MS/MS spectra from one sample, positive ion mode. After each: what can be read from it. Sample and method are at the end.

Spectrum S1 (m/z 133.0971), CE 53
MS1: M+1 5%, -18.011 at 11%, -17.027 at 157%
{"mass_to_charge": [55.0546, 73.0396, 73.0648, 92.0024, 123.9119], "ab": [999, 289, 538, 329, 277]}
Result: Ion formula C5H13N2O2+; adduct and structure open. Eluted at 156 s.
Annotated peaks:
- 73.0648 C4H9O+
- 73.0396 C2H5N2O+
- 55.0546 C4H7+

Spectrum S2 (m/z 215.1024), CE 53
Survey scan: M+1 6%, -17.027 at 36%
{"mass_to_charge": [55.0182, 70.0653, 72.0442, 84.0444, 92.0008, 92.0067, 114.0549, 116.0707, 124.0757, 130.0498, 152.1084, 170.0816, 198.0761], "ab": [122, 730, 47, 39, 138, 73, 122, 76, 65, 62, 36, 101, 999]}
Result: Ion formula C9H15N2O4+; adduct and structure open. Likely class: Carboxylic acids and derivatives. Eluted at 179 s.
Annotated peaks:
- 198.0761 C9H12NO4+
- 170.0816 C8H12NO3+
- 130.0498 C5H8NO3+
- 124.0757 C7H10NO+
- 116.0707 C5H10NO2+
- 114.0549 C5H8NO2+
- 92.0008 C4N2O+•
- 72.0442 C3H6NO+
- 70.0653 C4H8N+
- 55.0182 C3H3O+

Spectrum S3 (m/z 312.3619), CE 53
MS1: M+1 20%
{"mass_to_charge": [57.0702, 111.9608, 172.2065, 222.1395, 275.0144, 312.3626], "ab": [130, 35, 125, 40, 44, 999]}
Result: Ion formula C21H46N+; adduct and structure open. Likely class: Organonitrogen compounds. Eluted at 182 s.
Annotated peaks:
- 312.3626 precursor
- 172.2065 C11H26N+
- 57.0702 C4H9+
Chance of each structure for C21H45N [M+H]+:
- N-Methyldidecylamine, CCCCCCCCCCN(C)CCCCCCCCCC, p=27%
- none of these, p=73%

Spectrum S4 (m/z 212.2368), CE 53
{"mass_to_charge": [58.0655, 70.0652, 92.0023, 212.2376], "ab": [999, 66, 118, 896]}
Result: Ion formula C14H30N+; adduct and structure open. Eluted at 192 s.
Annotated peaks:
- 212.2376 precursor
- 70.0652 C4H8N+
- 58.0655 C3H8N+

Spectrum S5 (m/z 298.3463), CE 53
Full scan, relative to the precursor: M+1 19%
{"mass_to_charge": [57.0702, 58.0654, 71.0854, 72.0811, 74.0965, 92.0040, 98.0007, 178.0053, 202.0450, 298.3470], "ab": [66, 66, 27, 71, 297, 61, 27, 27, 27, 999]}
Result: Ion formula C20H44N+; adduct and structure open. Likely class: Organonitrogen compounds. Eluted at 205 s.
Annotated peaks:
- 298.3470 precursor
- 74.0965 C4H12N+
- 72.0811 C4H10N+
- 71.0854 C5H11+
- 58.0654 C3H8N+
- 57.0702 C4H9+

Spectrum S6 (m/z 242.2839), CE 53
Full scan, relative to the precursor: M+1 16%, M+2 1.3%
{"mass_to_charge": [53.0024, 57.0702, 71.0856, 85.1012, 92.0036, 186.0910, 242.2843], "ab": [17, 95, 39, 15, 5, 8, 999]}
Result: Ion formula C16H36N+; adduct and structure open. Eluted at 214 s.
Annotated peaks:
- 242.2843 precursor
- 85.1012 C6H13+
- 71.0856 C5H11+
- 57.0702 C4H9+

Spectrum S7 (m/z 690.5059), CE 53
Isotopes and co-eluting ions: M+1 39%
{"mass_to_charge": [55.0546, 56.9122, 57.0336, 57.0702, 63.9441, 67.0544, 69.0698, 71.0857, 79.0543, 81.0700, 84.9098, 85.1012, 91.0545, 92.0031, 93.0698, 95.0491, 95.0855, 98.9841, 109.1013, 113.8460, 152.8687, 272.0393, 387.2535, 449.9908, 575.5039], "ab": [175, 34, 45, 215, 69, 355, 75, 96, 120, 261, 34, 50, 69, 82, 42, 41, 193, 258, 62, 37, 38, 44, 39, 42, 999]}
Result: Ion formula C37H73NO8P+; adduct and structure open. Likely class: Glycerophospholipids. Eluted at 221 s.
Annotated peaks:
- 109.1013 C8H13+
- 98.9841 H4O4P+
- 95.0855 C7H11+
- 95.0491 C6H7O+
- 93.0698 C7H9+
- 91.0545 C7H7+
- 85.1012 C6H13+
- 81.0700 C6H9+
- 79.0543 C6H7+
- 71.0857 C5H11+
- 69.0698 C5H9+
- 67.0544 C5H7+
- 57.0702 C4H9+
- 57.0336 C3H5O+
- 55.0546 C4H7+

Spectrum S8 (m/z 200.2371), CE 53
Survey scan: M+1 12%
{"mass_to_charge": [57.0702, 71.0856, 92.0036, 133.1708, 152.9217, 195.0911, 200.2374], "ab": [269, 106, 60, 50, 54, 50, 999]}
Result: Ion formula C13H30N+; adduct and structure open. Likely class: Organonitrogen compounds. Eluted at 231 s.
Annotated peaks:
- 200.2374 precursor
- 71.0856 C5H11+
- 57.0702 C4H9+

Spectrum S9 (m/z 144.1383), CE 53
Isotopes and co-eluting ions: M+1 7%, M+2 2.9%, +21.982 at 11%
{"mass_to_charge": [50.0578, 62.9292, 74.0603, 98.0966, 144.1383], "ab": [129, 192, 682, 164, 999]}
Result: Ion formula C8H18NO+; adduct and structure open. Eluted at 248 s.
Annotated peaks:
- 144.1383 precursor
- 98.0966 C6H12N+
- 74.0603 C3H8NO+

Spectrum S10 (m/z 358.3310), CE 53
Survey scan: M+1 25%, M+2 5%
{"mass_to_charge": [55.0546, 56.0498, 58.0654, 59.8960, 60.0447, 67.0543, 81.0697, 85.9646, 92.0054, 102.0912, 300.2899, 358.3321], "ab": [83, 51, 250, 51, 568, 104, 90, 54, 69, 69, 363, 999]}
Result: Best ion formula, uncertain: C21H44NO3+. Eluted at 267 s.
Annotated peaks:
- 358.3321 precursor
- 300.2899 C18H38NO2+
- 102.0912 C5H12NO+
- 81.0697 C6H9+
- 67.0543 C5H7+
- 60.0447 C2H6NO+
- 58.0654 C3H8N+
- 56.0498 C3H6N+
- 55.0546 C4H7+

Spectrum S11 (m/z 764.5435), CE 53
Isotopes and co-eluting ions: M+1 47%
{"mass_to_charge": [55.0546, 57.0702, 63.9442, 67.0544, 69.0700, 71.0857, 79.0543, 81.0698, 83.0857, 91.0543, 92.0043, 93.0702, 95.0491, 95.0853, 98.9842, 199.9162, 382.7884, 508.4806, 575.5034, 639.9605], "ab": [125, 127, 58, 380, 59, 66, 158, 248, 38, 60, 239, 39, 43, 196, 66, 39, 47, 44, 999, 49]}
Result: phosphatidylglycerol (or its isomer BMP); PG 34:2; C40H75O10P; [M+NH4]+. Eluted at 268 s.
Annotated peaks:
- 575.5034 C37H67O4+
- 98.9842 H4O4P+
- 95.0853 C7H11+
- 95.0491 C6H7O+
- 91.0543 C7H7+
- 81.0698 C6H9+
- 79.0543 C6H7+
- 71.0857 C5H11+
- 69.0700 C5H9+
- 67.0544 C5H7+
- 57.0702 C4H9+
- 55.0546 C4H7+

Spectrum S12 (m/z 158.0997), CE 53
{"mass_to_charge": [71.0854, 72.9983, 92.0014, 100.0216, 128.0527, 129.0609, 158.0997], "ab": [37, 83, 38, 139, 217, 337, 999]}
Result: Ion formula C8H16NS+; adduct and structure open. Eluted at 277 s.
Annotated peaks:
- 158.0997 precursor
- 128.0527 C6H10NS+
- 100.0216 C4H6NS+
- 71.0854 C5H11+
Chance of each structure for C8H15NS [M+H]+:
- 2-pentan-3-yl-4,5-dihydro-1,3-thiazole, CCC(CC)C1=NCCS1, p=12%
- 2-butan-2-yl-5,6-dihydro-4H-1,3-thiazine, CCC(C)C1=NCCCS1, p=5%
- none of these, p=83%

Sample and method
Organism: Mus musculus
MS platform: Thermo Q Exactive Orbitrap
Material: duodenum intestinal content
Time: 4 h after injection
Treatment: intracerebroventricular leptin
Dose: 3 µg per mouse
Run details: chromatography: HILIC; Merck SeQuant ZIC-HILIC (150 x 2.1 mm, 5 µm); treatment group: Leptin
Data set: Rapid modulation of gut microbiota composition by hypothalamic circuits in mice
